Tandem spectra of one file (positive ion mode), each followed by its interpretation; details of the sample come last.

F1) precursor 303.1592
303.1578=100% [C18H23O4+ (precursor)]  285.2195=3%  285.1831=18%  285.1472=44% [C18H21O3+ loss of H2O]  271.1683=4%  271.0961=3%  267.1739=6%  257.1890=5%
257.1526=24% [C17H21O2+ loss of CH2O2]  257.1167=4% [C16H17O3+ loss of C2H6O]  243.1725=3%  243.1370=8% [C16H19O2+ loss of C2H4O2]  243.1013=6% [C15H15O3+ loss of C3H8O]  229.1570=3% [C16H21O+ loss of C2H2O3]  229.1210=4% [C15H17O2+ loss of C3H6O2]  201.1266=4% [C14H17O+ loss of C4H6O3]
177.0533=5% [C10H9O3+ loss of C8H14O]  97.0642=4% [C6H9O+]
Interpretation: Composition C18H23O4+; not identified further. Possibly formed in the source. Confidence 0.99. Retention 32 s.

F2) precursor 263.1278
263.1277=100% [C15H19O4+ (precursor)]  245.2251=18%  245.1517=31%  245.1151=44%  245.0806=13%  235.1291=14%  231.1366=17%  231.1001=17% [C14H15O3+ loss of CH4O]
217.1567=17%  217.1210=43% [C14H17O2+ loss of CH2O2]  217.0833=17%  203.1772=15%  203.1417=25%  203.1057=50% [C13H15O2+ loss of C2H4O2]  203.0692=20% [C12H11O3+ loss of C3H8O]  189.1264=19% [C13H17O+ loss of C2H2O3]
189.0890=17%  185.1324=12% [C14H17+ loss of CH2O4]
Interpretation: Composition C15H19O4+; not identified further. Confidence 1.00. Retention 33 s.

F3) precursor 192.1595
192.1587=100% [C9H22NO3+ (precursor)]  182.0409=2%  174.1481=26% [C9H20NO2+ loss of H2O]  174.0901=2%  174.0537=2%  169.1012=2%  164.1061=7%  164.0808=2%
164.0697=4%  164.0307=2%  160.0499=4%  156.1374=5% [C9H18NO+ loss of 2 H2O]  148.0606=3%  146.0598=4%  119.0488=3%  116.1064=5% [C6H14NO+ loss of C3H8O2]
115.0384=6%  98.0956=2% [C6H12N+ loss of C3H10O3]
Interpretation: C9H22NO3+; most likely C9H21NO3 as [M+H]+. No structure assigned. Confidence 0.94. Retention 50 s.
Candidates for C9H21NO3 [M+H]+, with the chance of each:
  17% Triisopropanolamine, CC(O)CN(CC(C)O)CC(C)O
  83% not listed

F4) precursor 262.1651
262.1640=100% [C12H24NO5+ (precursor)]  244.1523=1%  244.1057=2%  218.0946=1%  204.1235=1%  203.0919=3%  189.0652=1%  188.1276=3% [C9H18NO3+ loss of C3H6O2]
185.0803=4% [C9H13O4+ loss of C3H11NO]  173.0809=2% [C8H13O4+ loss of C4H11NO]  159.0645=1% [C7H11O4+ loss of C5H13NO]  145.0490=16% [C6H9O4+ loss of C6H15NO]  144.1014=2% [C7H14NO2+ loss of C5H10O3]  114.0660=1%  103.0386=2% [C4H7O3+ loss of C8H17NO2]  101.0593=1% [C5H9O2+ loss of C7H15NO3]
85.0279=18% [C4H5O2+ loss of C8H19NO3]  60.0805=1% [C3H10N+]
Interpretation: Level 3: CAR 5:0;O | C12H23NO5 | [M+H]+. Only the carbons, unsaturation and extra oxygens of the chain are known. Retention 61 s.

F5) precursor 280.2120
280.2111=100% [C13H30NO5+ (precursor)]  262.2006=13% [C13H28NO4+ loss of H2O]  204.1588=29% [C10H22NO3+ loss of C3H8O2]  186.1484=2% [C10H20NO2+ loss of C3H10O3]  160.1327=1% [C8H18NO2+ loss of C5H12O3]  146.1172=1%  128.1065=2% [C7H14NO+ loss of C6H16O4]
Interpretation: C13H30NO5+; most likely C13H29NO5 as [M+H]+. No structure assigned. Confidence 0.83. Retention 74 s.

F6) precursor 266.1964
266.1953=100% [C12H28NO5+ (precursor)]  248.1848=2% [C12H26NO4+ loss of H2O]  190.1432=38% [C9H20NO3+ loss of C3H8O2]  132.1014=2% [C6H14NO2+ loss of C6H14O3]  114.0908=1%
Interpretation: Tentative composition C12H28NO5+. Confidence 0.84. Retention 75 s.

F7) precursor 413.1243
218.0473=8% [C8H12NO4S+ loss of C7H9N5O2]  200.0369=5% [C8H10NO3S+]  164.0370=3%  162.0213=11% [C5H8NO3S+]  136.0611=100% [C5H6N5+]  130.0493=12% [C5H8NO3+]  122.0265=2%  97.0278=22% [C5H5O2+]
Interpretation: C15H21N6O6S+; most likely C15H20N6O6S as [M+H]+. No structure assigned. Likely class: 5'-deoxyribonucleosides. Confidence 0.99. Retention 76 s.
Candidates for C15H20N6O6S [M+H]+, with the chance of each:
  22% CC(=O)NC(CSCC1OC(n2cnc3c(N)ncnc32)C(O)C1O)C(=O)O (in silico)
  78% not listed

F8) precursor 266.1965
266.1953=100% [C12H28NO5+ (precursor)]  248.1846=2% [C12H26NO4+ loss of H2O]  248.0876=1%  190.1432=38% [C9H20NO3+ loss of C3H8O2]  150.0773=1%  136.0614=1%  132.1014=3% [C6H14NO2+ loss of C6H14O3]  114.0909=1%
Interpretation: C12H28NO5+; most likely C12H27NO5 as [M+H]+. No structure assigned. Confidence 0.84. Retention 78 s.
Candidates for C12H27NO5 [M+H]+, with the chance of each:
  15% CC(O)COCCN(CCO)CCOCC(C)O (in silico)
  5% OCCCOCCN(CCO)CCOCCCO (in silico)
  80% not listed

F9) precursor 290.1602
290.1601=100% [C13H24NO6+ (precursor)]  285.0930=2%  280.0466=1%  273.0871=1%  272.1044=3%  231.0856=23% [C10H15O6+ loss of C3H9N]  216.1232=1%  213.0750=24% [C10H13O5+ loss of C3H11NO]
202.0961=1%  195.1118=1%  147.0646=15% [C6H11O4+ loss of C7H13NO2]  144.1014=3% [C7H14NO2+ loss of C6H10O4]  129.0541=13% [C6H9O3+ loss of C7H15NO3]  127.0493=1%  111.0435=7% [C6H7O2+ loss of C7H17NO4]  101.0591=2% [C5H9O2+ loss of C8H15NO4]
85.0278=13% [C4H5O2+]  60.0804=3% [C3H10N+]
Interpretation: Fragments are those of a acylcarnitine. Mass fits CAR 6:1;O2, C13H23NO6, as [M+H]+. The places of the oxygens and of any double bond are not determined. Retention 80 s.

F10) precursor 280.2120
280.2123=100% [C13H30NO5+ (precursor)]  262.2004=13% [C13H28NO4+ loss of H2O]  205.1619=1%  204.1586=34% [C10H22NO3+ loss of C3H8O2]  186.1482=1%  160.1326=1% [C8H18NO2+ loss of C5H12O3]  146.1170=1%  128.1064=1%
Interpretation: C13H30NO5+; most likely C13H29NO5 as [M+H]+. No structure assigned. Confidence 0.83. Retention 84 s.

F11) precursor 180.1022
180.1009=100% [C10H14NO2+ (precursor)]  162.0907=12% [C10H12NO+ loss of H2O]  162.0550=2%  152.1064=2% [C9H14NO+ loss of CO]  152.0700=1%  148.0745=1%  148.0390=1%  134.0959=28% [C9H12N+ loss of CH2O2]
134.0600=1%  131.0489=1%  120.0808=1%
Interpretation: Composition C10H14NO2+; not identified further. Confidence 1.00. Retention 88 s.

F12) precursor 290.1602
290.1597=100% [C13H24NO6+ (precursor)]  285.0933=1%  273.0841=1%  272.1009=1%  267.0813=3%  231.0856=34% [C10H15O6+ loss of C3H9N]  226.0703=2%  213.0751=10% [C10H13O5+ loss of C3H11NO]
195.1118=1%  147.0646=8% [C6H11O4+ loss of C7H13NO2]  145.0755=1%  144.1014=3% [C7H14NO2+ loss of C6H10O4]  129.0541=14% [C6H9O3+ loss of C7H15NO3]  111.0435=2% [C6H7O2+ loss of C7H17NO4]  103.0384=1% [C4H7O3+ loss of C9H17NO3]  101.0592=2% [C5H9O2+ loss of C8H15NO4]
85.0279=14% [C4H5O2+]  60.0804=3% [C3H10N+]
Interpretation: Fragments are those of a acylcarnitine. Mass fits CAR 6:1;O2, C13H23NO6, as [M+H]+. Retention 90 s.

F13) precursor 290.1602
290.1595=100% [C13H24NO6+ (precursor)]  272.1037=1%  267.0817=2%  231.0857=31% [C10H15O6+ loss of C3H9N]  226.0700=2%  213.0752=14% [C10H13O5+ loss of C3H11NO]  195.1122=1%  147.0647=9% [C6H11O4+ loss of C7H13NO2]
144.1015=3% [C7H14NO2+ loss of C6H10O4]  129.0541=13% [C6H9O3+ loss of C7H15NO3]  111.0435=3% [C6H7O2+ loss of C7H17NO4]  103.0384=1% [C4H7O3+ loss of C9H17NO3]  101.0591=2% [C5H9O2+ loss of C8H15NO4]  85.0279=13% [C4H5O2+]  60.0804=3% [C3H10N+]
Interpretation: [M+H]+ of CAR 6:1;O2, C13H23NO6 (rule-based lipid annotation). Retention 92 s.

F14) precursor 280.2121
280.2121=100% [C13H30NO5+ (precursor)]  263.2043=1%  262.2010=14% [C13H28NO4+ loss of H2O]  252.0835=1%  234.0729=2%  205.1625=3%  204.1591=35% [C10H22NO3+ loss of C3H8O2]  186.1486=2% [C10H20NO2+ loss of C3H10O3]
160.1329=1%  146.1172=2% [C7H16NO2+ loss of C6H14O3]  134.0961=1%  128.1067=2% [C7H14NO+ loss of C6H16O4]
Interpretation: C13H30NO5+; most likely C13H29NO5 as [M+H]+. No structure assigned. Confidence 0.82. Retention 96 s.

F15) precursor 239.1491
195.1223=5% [C8H19O5+ loss of C2H4O]  177.1116=6% [C8H17O4+ loss of C2H6O2]  151.0960=7% [C6H15O4+ loss of C4H8O2]  133.0854=66% [C6H13O3+ loss of C4H10O3]  107.0697=9% [C4H11O3+ loss of C6H12O3]  89.0592=100% [C4H9O2+ loss of C6H14O4]
Interpretation: Composition C10H23O6+; not identified further. Likely class: Organooxygen compounds. Possibly formed in the source. Confidence 1.00. Retention 102 s.

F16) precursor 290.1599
290.1595=100% [C13H24NO6+ (precursor)]  272.1853=1%  265.0944=1%  247.0848=3%  232.0889=3%  231.0856=43% [C10H15O6+ loss of C3H9N]  221.0689=6%  216.1586=3% [C11H22NO3+ loss of C2H2O3]
213.0750=3% [C10H13O5+ loss of C3H11NO]  195.0530=1%  177.0428=3%  147.0646=3% [C6H11O4+ loss of C7H13NO2]  144.1013=3% [C7H14NO2+ loss of C6H10O4]  129.0540=14% [C6H9O3+ loss of C7H15NO3]  103.0384=2% [C4H7O3+ loss of C9H17NO3]  101.0591=3% [C5H9O2+ loss of C8H15NO4]
85.0279=15% [C4H5O2+]  60.0804=3% [C3H10N+]
Interpretation: Composition C13H24NO6+; not identified further. Confidence 1.00. Retention 106 s.

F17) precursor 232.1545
232.1533=100% [C11H22NO4+ (precursor)]  188.1177=31%  186.1485=1%  173.0804=39% [C8H13O4+ loss of C3H9N]  144.1015=3% [C7H14NO2+ loss of C4H8O2]  95.0598=2%  94.0647=4% [C6H8N+ loss of C5H14O4]  85.0279=46% [C4H5O2+ loss of C7H17NO2]
81.0331=1%  60.0804=3% [C3H10N+ loss of C8H12O4]
Interpretation: Level 3: CAR 4:0 | C11H21NO4 | [M+H]+. Retention 115 s.

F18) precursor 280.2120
280.2109=100% [C13H30NO5+ (precursor)]  262.2004=5% [C13H28NO4+ loss of H2O]  262.1079=1%  205.1622=1%  204.1588=44% [C10H22NO3+ loss of C3H8O2]  160.1327=1%  149.0592=1%  146.1170=12% [C7H16NO2+ loss of C6H14O3]
141.0905=2%  137.0783=1%  136.0751=3% [C8H10NO+ loss of C5H20O4]  132.1013=2%  128.1064=7% [C7H14NO+ loss of C6H16O4]  116.0701=1%
Interpretation: C13H30NO5+; most likely C13H29NO5 as [M+H]+. No structure assigned. Confidence 0.86. Retention 116 s.

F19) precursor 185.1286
185.1280=80% [C9H17N2O2+ (precursor)]  167.1174=2%  143.1174=29% [C7H15N2O+ loss of C2H2O]  126.0908=100% [C7H12NO+ loss of C2H5NO]  125.1070=35% [C7H13N2+ loss of C2H4O2]  100.0752=5% [C5H10NO+ loss of C4H7NO]
Interpretation: Composition C9H17N2O2+; not identified further. Likely class: Pyrrolidines. Confidence 1.00. Retention 117 s.

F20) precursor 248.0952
231.0676=100% [C10H15O4S+ loss of NH3]  230.1737=2%  230.1166=18%  230.0805=3%  189.0754=2%  171.0645=64% [C8H11O4+ loss of C2H7NS]  157.0312=3%  153.0540=19% [C8H9O3+ loss of C2H9NOS]
143.0155=4% [C6H7O2S+ loss of C4H11NO2]  135.0434=22% [C8H7O2+ loss of C2H11NO2S]  125.0592=7% [C7H9O2+ loss of C3H9NO2S]  116.1064=29%  107.0485=26% [C7H7O+ loss of C3H11NO3S]  98.0958=7%  83.0484=2%
Interpretation: Tentative composition C10H18NO4S+. Confidence 0.77. Retention 119 s.

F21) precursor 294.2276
294.2263=100% [C14H32NO5+ (precursor)]  277.2192=1%  277.1184=1%  276.2160=10% [C14H30NO4+ loss of H2O]  219.1776=4%  218.1743=38% [C11H24NO3+ loss of C3H8O2]  200.1640=2% [C11H22NO2+ loss of C3H10O3]  161.1362=1%
160.1326=12% [C8H18NO2+ loss of C6H14O3]  142.1220=7% [C8H16NO+ loss of C6H16O4]  136.0612=1%  130.0857=1%  84.0803=1%
Interpretation: C14H32NO5+; most likely C14H31NO5 as [M+H]+. No structure assigned. Confidence 0.96. Retention 125 s.
Candidates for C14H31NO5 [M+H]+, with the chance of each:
  18% CC(O)COCCN(CC(C)O)CC(C)OCC(C)O
  82% not listed

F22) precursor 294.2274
294.2264=100% [C14H32NO5+ (precursor)]  277.2193=2%  277.1168=1%  276.2160=10% [C14H30NO4+ loss of H2O]  219.1778=4%  218.1744=39% [C11H24NO3+ loss of C3H8O2]  200.1640=2% [C11H22NO2+ loss of C3H10O3]  195.1124=1%
161.1361=1%  160.1326=13% [C8H18NO2+ loss of C6H14O3]  142.1221=7% [C8H16NO+ loss of C6H16O4]  136.0612=1%  122.0594=1%  101.0590=1%  84.0803=1%
Interpretation: C14H32NO5+; most likely C14H31NO5 as [M+H]+. No structure assigned. Confidence 0.97. Retention 126 s.
Candidates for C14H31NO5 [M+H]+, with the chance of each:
  18% CC(O)COCCN(CC(C)O)CC(C)OCC(C)O
  82% not listed

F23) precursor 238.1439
238.1424=100% [C13H20NO3+ (precursor)]  220.1311=2%  220.1098=1%  220.0923=2%  196.0454=2%  193.1326=1%  193.0969=2%  192.1499=1%
192.1002=1% [C11H14NO2+ loss of C2H6O]  179.0809=5%  178.0970=1%  163.1222=1%  146.0806=11% [C6H12NO3+ loss of C7H8]  138.0545=2% [C7H8NO2+ loss of C6H12O]  132.1014=2% [C6H14NO2+ loss of C7H6O]  130.0857=4% [C6H12NO2+ loss of C7H8O]
101.0592=1% [C5H9O2+ loss of C8H11NO]  91.0537=21% [C7H7+ loss of C6H13NO3]
Interpretation: Composition C13H20NO3+; not identified further. Confidence 0.99. Retention 128 s.

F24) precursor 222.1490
222.1482=100% [C13H20NO2+ (precursor)]  204.1371=1% [C13H18NO+ loss of H2O]  204.1004=1%  204.0783=2%  194.0806=1%  179.0798=2%  176.0696=1%  162.0549=1%
136.1117=3% [C9H14N+ loss of C4H6O2]  134.0596=1% [C8H8NO+ loss of C5H12O]  130.0858=10% [C6H12NO2+ loss of C7H8]  91.0538=20% [C7H7+ loss of C6H13NO2]  87.0436=2% [C4H7O2+ loss of C9H13N]
Interpretation: Composition C13H20NO2+; not identified further. Confidence 1.00. Retention 129 s.

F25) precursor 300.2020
283.1745=56% [C12H27O7+ loss of NH3]  282.1707=7%  282.1417=13%  282.0944=6%  264.1379=7%  254.1389=5%  240.0867=6%  239.1489=10%
200.0705=6%  195.1215=7% [C8H19O5+ (piece *OCCOCCOCCOCCO)]  187.1076=7%  177.1116=28%  157.0762=11%  151.0957=6% [C6H15O4+ (piece *OCCOCCOCCO)]  133.0855=100% [C6H13O3+ (piece *CCOCCOCCO)]  107.0702=7% [C4H11O3+ (piece *OCCOCCO)]
89.0592=80% [C4H9O2+ (piece *CCOCCO)]  87.0438=5% [C4H7O2+]
Interpretation: [M+NH4]+ of C12H26O7: Hexaethylene glycol, OCCOCCOCCOCCOCCOCCO. Likely class: Organooxygen compounds. Confidence 0.90. Retention 130 s.
Candidates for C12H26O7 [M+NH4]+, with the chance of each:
  90% Hexaethylene glycol, OCCOCCOCCOCCOCCOCCO
  10% not listed

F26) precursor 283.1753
239.1485=6% [C10H23O6+ loss of C2H4O]  195.1224=5% [C8H19O5+ (piece *OCCOCCOCCOCCO)]  177.1118=14% [C8H17O4+ (piece *CCOCCOCCOCCO)]  151.0961=4% [C6H15O4+ (piece *OCCOCCOCCO)]  133.0855=81% [C6H13O3+ (piece *CCOCCOCCO)]  107.0698=9%  89.0592=100% [C4H9O2+ (piece *CCOCCO)]
Interpretation: Hexaethylene glycol, C12H26O7, [M+H]+, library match (level 2). SMILES OCCOCCOCCOCCOCCOCCO. Belongs to Organic oxygen compounds / Organooxygen compounds. Co-elutes with F25, which gives this ion as a fragment: possibly formed in the source. Retention 131 s.

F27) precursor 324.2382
324.2370=100% [C15H34NO6+ (precursor)]  249.1883=7%  248.1850=54% [C12H26NO4+ loss of C3H8O2]
Interpretation: C15H34NO6+; most likely C15H33NO6 as [M+H]+. No structure assigned. Likely class: Organonitrogen compounds. Confidence 0.99. Retention 137 s.
Candidates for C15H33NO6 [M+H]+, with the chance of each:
  28% CC(O)COCCN(CCOCC(C)O)CCOCC(C)O
  19% Tris(2-(2-methoxyethoxy)ethyl)amine, COCCOCCN(CCOCCOC)CCOCCOC
  11% OCCCOCCN(CCOCCCO)CCOCCCO
  9% CC(CO)OCCN(CCOC(C)CO)CCOC(C)CO
  33% not listed

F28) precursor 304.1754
304.1744=100% [C14H26NO6+ (precursor)]  287.1039=1%  286.1106=2%  246.1045=3%  245.1014=30% [C11H17O6+ loss of C3H9N]  230.1744=4% [C12H24NO3+ loss of C2H2O3]  227.0908=12% [C11H15O5+ loss of C3H11NO]  199.0961=2% [C10H15O4+ loss of C4H11NO2]
162.0836=1%  161.0804=23% [C7H13O4+ loss of C7H13NO2]  154.0970=6%  146.0805=2% [C6H12NO3+ loss of C8H14O3]  144.1015=4% [C7H14NO2+ loss of C7H12O4]  144.0733=2%  143.0698=34% [C7H11O3+ loss of C7H15NO3]  125.0592=10% [C7H9O2+ loss of C7H17NO4]
85.0279=14% [C4H5O2+]  60.0804=4% [C3H10N+]
Interpretation: CAR 7:1;O2, C14H25NO6, [M+H]+; acylcarnitine by its class-specific fragments. Retention 146 s.

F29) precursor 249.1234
249.1221=100% [C13H17N2O3+ (precursor)]  232.0963=1% [C13H14NO3+ loss of NH3]  231.1119=16% [C13H15N2O2+ loss of H2O]  221.1267=1%  203.1175=1% [C12H15N2O+ loss of CH2O2]  189.0900=1% [C12H13O2+ loss of CH4N2O]  183.8422=1%  149.1910=1%
146.0959=1% [C10H12N+ loss of C3H5NO3]  53.0770=1%
Interpretation: C13H17N2O3+; most likely C13H16N2O3 as [M+H]+. No structure assigned. Confidence 0.71. Retention 148 s.
Candidates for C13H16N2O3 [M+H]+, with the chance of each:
  7% CC1=C(N2CC2)C(=O)C(CCO)=C(N2CC2)C1=O
  7% Cc1c(CO)c2c(n1C)C(=O)C=C(N(C)C)C2=O
  86% not listed

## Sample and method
Source given for the study: environmental samples
Acquired on: LTQ Orbitrap Elite
Site: Tijuana River
Setting: river water (Tijuana River)
Material: seawater or river water
Method: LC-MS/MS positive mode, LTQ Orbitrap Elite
Latitude and longitude as deposited: 32.55 N, 117.08 W
Extract: PPL solid-phase extraction
Title: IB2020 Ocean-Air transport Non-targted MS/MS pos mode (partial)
